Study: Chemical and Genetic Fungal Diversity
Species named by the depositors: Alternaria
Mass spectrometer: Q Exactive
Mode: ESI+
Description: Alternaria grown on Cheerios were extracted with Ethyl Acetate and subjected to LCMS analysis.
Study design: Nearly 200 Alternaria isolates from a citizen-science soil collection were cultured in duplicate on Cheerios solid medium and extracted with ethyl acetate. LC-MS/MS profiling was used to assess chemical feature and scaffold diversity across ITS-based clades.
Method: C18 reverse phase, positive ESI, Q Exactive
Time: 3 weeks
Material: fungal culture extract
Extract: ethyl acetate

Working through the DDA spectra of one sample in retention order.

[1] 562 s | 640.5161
Dominant (over 50%): 89.0595, 133.0858
Major (20 to 50%): 57.0701 [C4H9+], 71.0855 [C5H11+], 85.1011 [C6H13+], 95.0854 [C7H11+], 177.1123, 275.2001 [C18H27O2+], 313.2729 [C19H37O3+], 605.4773 [C37H65O6+ loss of H2O + NH3]
Minor (5 to 20%): 67.0542 [C5H7+], 69.0698 [C5H9+], 81.0698 [C6H9+], 83.0854 [C6H11+], 95.0490 [C6H7O+], 97.1011 [C7H13+], 107.0854 [C8H11+], 109.1010 [C8H13+], 227.1272 [C12H19O4+], 327.2522 [C19H35O4+], 353.2677 [C21H37O4+], 623.5071
What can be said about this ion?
Likely formula C37H66O7 ([M+NH4]+, ion C37H70NO7+). (p = 0.94)

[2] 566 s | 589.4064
Dominant (over 50%): 589.4050 [C33H58NaO7+ (precursor)]
Major (20 to 50%): 249.1095 [C12H18NaO4+]
Minor (5 to 20%): 57.0701 [C4H9+], 67.0543 [C5H7+], 69.0699 [C5H9+], 71.0855 [C5H11+], 81.0698 [C6H9+], 83.0854 [C6H11+], 93.0698 [C7H9+], 95.0490 [C6H7O+], 95.0854 [C7H11+], 107.0854 [C8H11+], 109.1011 [C8H13+], 121.1010 [C9H13+], 133.1011 [C10H13+], 135.1167 [C10H15+], 147.1167 [C11H15+], 259.2054 [C18H27O+], 273.1119 [C16H17O4+], 305.1355 [C15H22NaO5+], 313.2732 [C19H37O3+]
Trace (up to 5%): 85.1011 [C6H13+]
What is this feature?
Likely formula C33H58O7 ([M+Na]+, ion C33H58NaO7+). (p = 0.93)

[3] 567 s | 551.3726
Dominant (over 50%): 67.0543 [C5H7+], 81.0698 [C6H9+], 95.0490 [C6H7O+], 95.0854 [C7H11+], 109.1011 [C8H13+]
Major (20 to 50%): 93.0698 [C7H9+], 107.0854 [C8H11+], 121.1010 [C9H13+], 123.1166 [C9H15+], 135.1166 [C10H15+], 533.3617 [C35H49O4+ loss of H2O]
Minor (5 to 20%): 55.0545 [C4H7+], 57.0701 [C4H9+], 69.0699 [C5H9+], 79.0541 [C6H7+], 83.0854 [C6H11+], 149.1323 [C11H17+], 191.0336 [C10H7O4+], 257.1168 [C16H17O3+], 259.0963 [C15H15O4+], 269.1170 [C17H17O3+], 515.3516 [C35H47O3+ loss of 2 H2O]
What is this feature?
Tentative composition C35H51O5+. (p = 0.88)

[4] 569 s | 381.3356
Dominant (over 50%): 69.0699 [C5H9+], 81.0698 [C6H9+], 83.0854 [C6H11+], 95.0854 [C7H11+], 97.1011 [C7H13+], 109.1011 [C8H13+]
Major (20 to 50%): 57.0701 [C4H9+], 67.0543 [C5H7+], 71.0855 [C5H11+], 93.0698 [C7H9+], 107.0854 [C8H11+], 111.1167 [C8H15+], 121.1011 [C9H13+], 123.1167 [C9H15+], 135.1167 [C10H15+], 137.1323 [C10H17+], 303.3040 [C22H39+ loss of C2H6O3], 321.3144 [C22H41O+ loss of C2H4O2]
Minor (5 to 20%): 55.0545 [C4H7+], 79.0541 [C6H7+], 149.1323 [C11H17+], 363.3255 [C24H43O2+ loss of H2O]
What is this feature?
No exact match. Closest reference: FA 22:1 ([M+H]+ 339.3258), shifted by +42.0106 (+C2H2O). (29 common, 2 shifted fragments) So [M+H]+ of C24H44O3. Likely change: an acetyl group added. The link is tentative.

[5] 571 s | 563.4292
Dominant (over 50%): 93.0698 [C7H9+], 281.1743 [C16H25O4+], 339.2887 [C21H39O3+], 545.4195 [C34H57O5+ loss of H2O]
Major (20 to 50%): 67.0543 [C5H7+], 69.0699 [C5H9+], 79.0542 [C6H7+], 81.0698 [C6H9+], 83.0854 [C6H11+], 91.0541 [C7H7+], 95.0490 [C6H7O+], 95.0854 [C7H11+], 105.0698 [C8H9+], 107.0854 [C8H11+], 121.1011 [C9H13+], 147.1166 [C11H15+], 171.1165 [C13H15+], 207.1377 [C13H19O2+], 546.4228
Minor (5 to 20%): 97.1011 [C7H13+], 119.0854 [C9H11+], 135.1166 [C10H15+]
Identity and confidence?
Tentative composition C34H59O6+. (p = 0.81)

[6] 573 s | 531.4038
Dominant (over 50%): 67.0543 [C5H7+], 81.0698 [C6H9+], 95.0854 [C7H11+], 531.4039 [C33H55O5+ (precursor)]
Major (20 to 50%): 69.0699 [C5H9+], 79.0541 [C6H7+], 93.0698 [C7H9+], 107.0854 [C8H11+], 109.1010 [C8H13+], 121.1010 [C9H13+], 149.1322 [C11H17+]
Minor (5 to 20%): 55.0545 [C4H7+], 83.0854 [C6H11+], 91.0541 [C7H7+], 97.0647 [C6H9O+], 105.0698 [C8H9+], 119.0854 [C9H11+], 123.1166 [C9H15+], 131.0854 [C10H11+], 133.1010 [C10H13+], 135.1166 [C10H15+], 159.1165 [C12H15+]
Identity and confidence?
Composition C33H55O5+; not identified further. (p = 0.99)

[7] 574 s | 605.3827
Dominant (over 50%): 95.0490 [C6H7O+]
Major (20 to 50%): 67.0542 [C5H7+], 273.1116 [C16H17O4+]
Minor (5 to 20%): 81.0698 [C6H9+], 95.0853 [C7H11+], 109.1010 [C8H13+], 275.2000 [C18H27O2+], 493.3303 [C32H45O4+]
Trace (up to 5%): 193.0857 [C11H13O3+], 274.1151, 587.3721 [C38H51O5+ loss of H2O]
Annotation?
Composition C38H53O6+; not identified further. (p = 0.98)

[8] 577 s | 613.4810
Dominant (over 50%): 613.4814 [C39H65O5+ (precursor)]
Major (20 to 50%): 67.0543 [C5H7+], 81.0698 [C6H9+], 95.0854 [C7H11+], 109.1010 [C8H13+]
Minor (5 to 20%): 55.0545 [C4H7+], 69.0698 [C5H9+], 83.0854 [C6H11+], 93.0698 [C7H9+], 105.0697 [C8H9+], 107.0854 [C8H11+], 119.0854 [C9H11+], 121.1011 [C9H13+], 123.1167 [C9H15+], 131.0853 [C10H11+], 133.1010 [C10H13+], 135.1167 [C10H15+], 145.1010 [C11H13+], 147.1166 [C11H15+], 159.1166 [C12H15+], 161.1322 [C12H17+], 173.1324 [C13H17+]
Best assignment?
Likely formula C39H64O5 ([M+H]+, ion C39H65O5+). (p = 0.95)

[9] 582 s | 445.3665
Dominant (over 50%): 69.0699 [C5H9+], 83.0854 [C6H11+], 139.0752 [C8H11O2+]
Major (20 to 50%): 57.0701 [C4H9+], 71.0855 [C5H11+], 81.0699 [C6H9+], 93.0699 [C7H9+], 95.0854 [C7H11+], 97.1011 [C7H13+], 107.0854 [C8H11+], 109.1011 [C8H13+], 111.1166 [C8H15+], 161.1321 [C12H17+], 165.0544 [C9H9O3+], 165.0910 [C10H13O2+], 214.1067, 307.2976, 445.3714 [C29H49O3+ (precursor)]
Minor (5 to 20%): 121.1010 [C9H13+], 163.1477 [C12H19+], 179.0702 [C10H11O3+], 289.2881 [C21H37+]
Which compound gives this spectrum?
Composition C29H49O3+; not identified further. (p = 0.98)

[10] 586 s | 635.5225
Dominant (over 50%): 67.0542 [C5H7+], 81.0698 [C6H9+], 95.0854 [C7H11+], 109.1010 [C8H13+], 337.2729 [C21H37O3+]
Major (20 to 50%): 55.0545 [C4H7+], 57.0701 [C4H9+], 69.0699 [C5H9+], 71.0855 [C5H11+], 83.0854 [C6H11+], 93.0697 [C7H9+], 97.1010 [C7H13+], 107.0854 [C8H11+], 121.1010 [C9H13+], 123.1166 [C9H15+], 133.1010 [C10H13+], 245.2260 [C18H29+], 263.2365 [C18H31O+], 355.2834 [C21H39O4+], 617.5123 [C39H69O5+ loss of H2O], 635.5237 [C39H71O6+ (precursor)]
Minor (5 to 20%): 135.1166 [C10H15+]
What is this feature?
Composition C39H71O6+; not identified further. Another ion of the same compound would help confirm this. (p = 0.94)

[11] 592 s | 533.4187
Dominant (over 50%): 81.0698 [C6H9+], 533.4192 [C33H57O5+ (precursor)]
Major (20 to 50%): 67.0542 [C5H7+], 69.0699 [C5H9+], 83.0854 [C6H11+], 93.0697 [C7H9+], 95.0854 [C7H11+], 107.0854 [C8H11+], 121.1010 [C9H13+], 135.1166 [C10H15+], 149.1322 [C11H17+]
Minor (5 to 20%): 55.0545 [C4H7+], 57.0701 [C4H9+], 79.0541 [C6H7+], 91.0541 [C7H7+], 97.1010 [C7H13+], 109.1010 [C8H13+], 123.1167 [C9H15+], 133.1010 [C10H13+], 159.1166 [C12H15+], 195.1376 [C12H19O2+], 265.2521 [C18H33O+]
Identity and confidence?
Composition C33H57O5+; not identified further. (p = 0.95)

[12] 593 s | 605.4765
Dominant (over 50%): 293.2106 [C18H29O3+]
Major (20 to 50%): 71.0855 [C5H11+], 605.4762 [C37H65O6+ (precursor)]
Minor (5 to 20%): 57.0701 [C4H9+], 67.0543 [C5H7+], 69.0699 [C5H9+], 81.0698 [C6H9+], 83.0854 [C6H11+], 85.1011 [C6H13+], 93.0698 [C7H9+], 95.0490 [C6H7O+], 95.0854 [C7H11+], 97.1011 [C7H13+], 99.0803 [C6H11O+], 107.0854 [C8H11+], 109.1010 [C8H13+], 275.2001 [C18H27O2+], 294.2139
Trace (up to 5%): 55.0545 [C4H7+], 79.0542 [C6H7+]
Which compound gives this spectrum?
Tentative composition C37H65O6+. (p = 0.85)

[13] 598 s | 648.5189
Dominant (over 50%): 67.0542 [C5H7+], 81.0698 [C6H9+], 93.0698 [C7H9+], 95.0854 [C7H11+], 179.1428 [C12H19O+], 277.2156 [C18H29O2+], 337.2730 [C21H37O3+], 613.4807 [C39H65O5+ loss of H2O + NH3]
Major (20 to 50%): 69.0699 [C5H9+], 71.0855 [C5H11+], 79.0541 [C6H7+], 83.0854 [C6H11+], 97.1011 [C7H13+], 99.0803 [C6H11O+], 107.0854 [C8H11+], 109.1010 [C8H13+], 121.1010 [C9H13+], 133.1010 [C10H13+], 135.1167 [C10H15+], 137.0959 [C9H13O+], 293.2132 [C21H27N+•], 351.2520 [C21H35O4+]
Identity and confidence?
Composition C39H70NO6+; not identified further. (p = 0.95)

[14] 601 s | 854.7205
Dominant (over 50%): 67.0543 [C5H7+], 81.0698 [C6H9+], 95.0854 [C7H11+], 109.1011 [C8H13+], 279.2315 [C18H31O2+]
Major (20 to 50%): 123.1166 [C9H15+], 137.1323 [C10H17+]
Minor (5 to 20%): 69.0699 [C5H9+], 83.0854 [C6H11+], 93.0698 [C7H9+], 97.1011 [C7H13+], 107.0854 [C8H11+], 119.0854 [C9H11+], 121.1010 [C9H13+], 133.1010 [C10H13+], 135.1166 [C10H15+], 147.1166 [C11H15+], 187.1474 [C14H19+], 227.1275 [C12H19O4+], 243.2101 [C18H27+], 261.2214 [C18H29O+], 280.2352
Best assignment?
Formula C54H92O6 ([M+NH4]+), rings plus double bonds: 9. No structure assigned.

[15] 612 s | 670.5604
Dominant (over 50%): 67.0543 [C5H7+], 69.0699 [C5H9+], 81.0698 [C6H9+], 83.0854 [C6H11+], 95.0854 [C7H11+], 109.1011 [C8H13+], 337.2731 [C21H37O3+], 355.2836 [C21H39O4+]
Major (20 to 50%): 55.0545 [C4H7+], 57.0701 [C4H9+], 71.0855 [C5H11+], 93.0698 [C7H9+], 97.1011 [C7H13+], 107.0854 [C8H11+], 121.1010 [C9H13+], 123.1166 [C9H15+], 133.1010 [C10H13+], 213.1482 [C12H21O3+], 229.1431 [C12H21O4+], 245.2260 [C18H29+], 263.2367 [C18H31O+], 617.5120 [C39H69O5+ loss of 2 H2O + NH3]
Which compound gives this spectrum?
Composition C39H76NO7+; not identified further. (p = 0.99)

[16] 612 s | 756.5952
Dominant (over 50%): 276.2681 [C19H34N+]
Minor (5 to 20%): 56.0497 [C3H6N+], 67.0543 [C5H7+], 69.0699 [C5H9+], 79.0541 [C6H7+], 81.0698 [C6H9+], 83.0853 [C6H11+], 95.0854 [C7H11+], 96.0807 [C6H10N+], 97.1011 [C7H13+], 105.0698 [C8H9+], 109.1010 [C8H13+], 121.1012 [C9H13+], 133.1010 [C10H13+], 147.1164 [C11H15+], 184.0733, 259.2413 [C19H31+], 277.2724, 294.2786 [C19H36NO+], 300.2889 [C18H38NO2+], 558.5225 [C37H68NO2+], 576.5339 [C37H70NO3+]
Which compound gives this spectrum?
Likely formula C43H81NO9 ([M+H]+, ion C43H82NO9+). (p = 0.97)

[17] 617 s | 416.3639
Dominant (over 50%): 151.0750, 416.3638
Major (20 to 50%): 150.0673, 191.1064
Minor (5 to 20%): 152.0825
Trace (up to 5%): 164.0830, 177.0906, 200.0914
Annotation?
Unassigned.

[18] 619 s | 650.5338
Dominant (over 50%): 67.0543 [C5H7+], 81.0698 [C6H9+], 95.0854 [C7H11+], 109.1011 [C8H13+], 337.2731 [C21H37O3+], 615.4965 [C39H67O5+ loss of H2O + NH3]
Major (20 to 50%): 55.0545 [C4H7+], 69.0699 [C5H9+], 83.0854 [C6H11+], 93.0698 [C7H9+], 97.1010 [C7H13+], 107.0854 [C8H11+], 121.1011 [C9H13+], 123.1166 [C9H15+], 135.1167 [C10H15+], 147.1167 [C11H15+], 149.1323 [C11H17+], 261.2209 [C18H29O+], 277.2157 [C18H29O2+], 279.2317 [C18H31O2+], 339.2886 [C21H39O3+], 353.2679 [C21H37O4+]
Which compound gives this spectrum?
Likely formula C39H68O6 ([M+NH4]+, ion C39H72NO6+). (p = 0.99)

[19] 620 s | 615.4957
Dominant (over 50%): 67.0542 [C5H7+], 81.0698 [C6H9+], 95.0854 [C7H11+], 179.1427 [C12H19O+], 277.2157, 615.4964 [C39H67O5+ (precursor)]
Major (20 to 50%): 69.0699 [C5H9+], 71.0855 [C5H11+], 79.0541 [C6H7+], 83.0854 [C6H11+], 93.0698 [C7H9+], 97.1011 [C7H13+], 99.0803 [C6H11O+], 107.0854 [C8H11+], 109.1010 [C8H13+], 121.1010 [C9H13+], 133.1010 [C10H13+], 135.1166 [C10H15+], 151.1115, 161.1322 [C12H17+]
Minor (5 to 20%): 105.0697 [C8H9+], 147.1165 [C11H15+]
What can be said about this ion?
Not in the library, but it fragments like DG 36:6 offset by +2.0157 = +H2. (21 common, 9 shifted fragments) Likely C39H66O5, observed as [M+H]+. The scaffold is a hypothesis. May be an in-source fragment of 18.

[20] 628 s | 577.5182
Dominant (over 50%): 57.0701 [C4H9+], 69.0698 [C5H9+], 71.0855 [C5H11+], 81.0698 [C6H9+], 83.0854 [C6H11+], 95.0854 [C7H11+], 109.1010 [C8H13+], 577.5182 [C37H69O4+ (precursor)]
Major (20 to 50%): 55.0545 [C4H7+], 67.0543 [C5H7+], 85.1011 [C6H13+], 97.1011 [C7H13+], 121.1010 [C9H13+], 135.1166 [C10H15+]
Minor (5 to 20%): 69.9842, 93.0698 [C7H9+], 107.0854 [C8H11+], 111.1167 [C8H15+], 123.1168 [C9H15+], 149.1323 [C11H17+], 239.2360 [C16H31O+], 265.2522 [C18H33O+]
Best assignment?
Composition C37H69O4+; not identified further. Likely class: Glycerolipids. (p = 1.00)

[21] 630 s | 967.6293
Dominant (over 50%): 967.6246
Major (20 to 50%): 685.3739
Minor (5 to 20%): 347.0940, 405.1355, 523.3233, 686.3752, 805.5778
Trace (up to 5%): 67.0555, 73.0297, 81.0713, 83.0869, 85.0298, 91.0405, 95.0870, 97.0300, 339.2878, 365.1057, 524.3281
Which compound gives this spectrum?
No confident match or formula.

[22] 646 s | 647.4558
Dominant (over 50%): 647.4568 [C42H64O3P+ (precursor)]
Major (20 to 50%): 57.0701 [C4H9+], 147.1166 [C11H15+], 291.1140 [C16H20O3P+], 347.1763 [C20H28O3P+], 441.2905
Minor (5 to 20%): 189.1634 [C14H21+], 235.0509 [C12H12O3P+], 385.2291
Trace (up to 5%): 91.0540 [C7H7+], 133.1010 [C10H13+], 148.1200, 161.1321 [C12H17+], 292.1175, 329.1674, 348.1786, 403.2386 [C24H36O3P+], 423.2067 [C26H32O3P+], 442.2933, 479.2684, 535.3325 [C34H48O3P+], 591.3965 [C38H56O3P+ loss of C4H8]
Best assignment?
Likely formula C42H63O3P ([M+H]+, ion C42H64O3P+). Likely class: Benzene and substituted derivatives. (p = 0.95).
Structure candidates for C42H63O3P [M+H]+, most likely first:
  0.30 Irgafos 168, CC(C)(C)c1ccc(OP(Oc2ccc(C(C)(C)C)cc2C(C)(C)C)Oc2ccc(C(C)(C)C)cc2C(C)(C)C)c(C(C)(C)C)c1
  0.07 tris(3,5-ditert-butylphenyl) phosphite, CC(C)(C)c1cc(OP(Oc2cc(C(C)(C)C)cc(C(C)(C)C)c2)Oc2cc(C(C)(C)C)cc(C(C)(C)C)c2)cc(C(C)(C)C)c1
  0.63 other

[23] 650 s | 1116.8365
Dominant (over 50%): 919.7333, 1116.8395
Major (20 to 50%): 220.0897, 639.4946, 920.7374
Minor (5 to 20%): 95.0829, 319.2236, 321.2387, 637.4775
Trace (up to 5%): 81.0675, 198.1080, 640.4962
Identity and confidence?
Not annotated.

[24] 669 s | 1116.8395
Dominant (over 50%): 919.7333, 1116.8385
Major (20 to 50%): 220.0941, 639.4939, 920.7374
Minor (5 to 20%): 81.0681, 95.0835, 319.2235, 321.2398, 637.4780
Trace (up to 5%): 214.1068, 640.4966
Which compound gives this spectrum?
Not annotated.

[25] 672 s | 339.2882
Dominant (over 50%): 69.0699 [C5H9+], 81.0698 [C6H9+], 83.0854 [C6H11+], 95.0854 [C7H11+], 339.2896 [C21H39O3+ (precursor)]
Major (20 to 50%): 55.0545 [C4H7+], 57.0701 [C4H9+], 67.0543 [C5H7+], 97.1011 [C7H13+], 109.1011 [C8H13+], 121.1011 [C9H13+], 135.1167 [C10H15+], 298.2722
Minor (5 to 20%): 57.0338 [C3H5O+], 60.0447, 71.0856 [C5H11+], 93.0698 [C7H9+], 97.0649 [C6H9O+], 107.0854 [C8H11+], 111.1168 [C8H15+], 123.1168 [C9H15+], 149.1324 [C11H17+]
Identity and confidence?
Likely formula C21H40O4 ([M+H-H2O]+, ion C21H39O3+). Likely class: Glycerolipids. (p = 0.97)
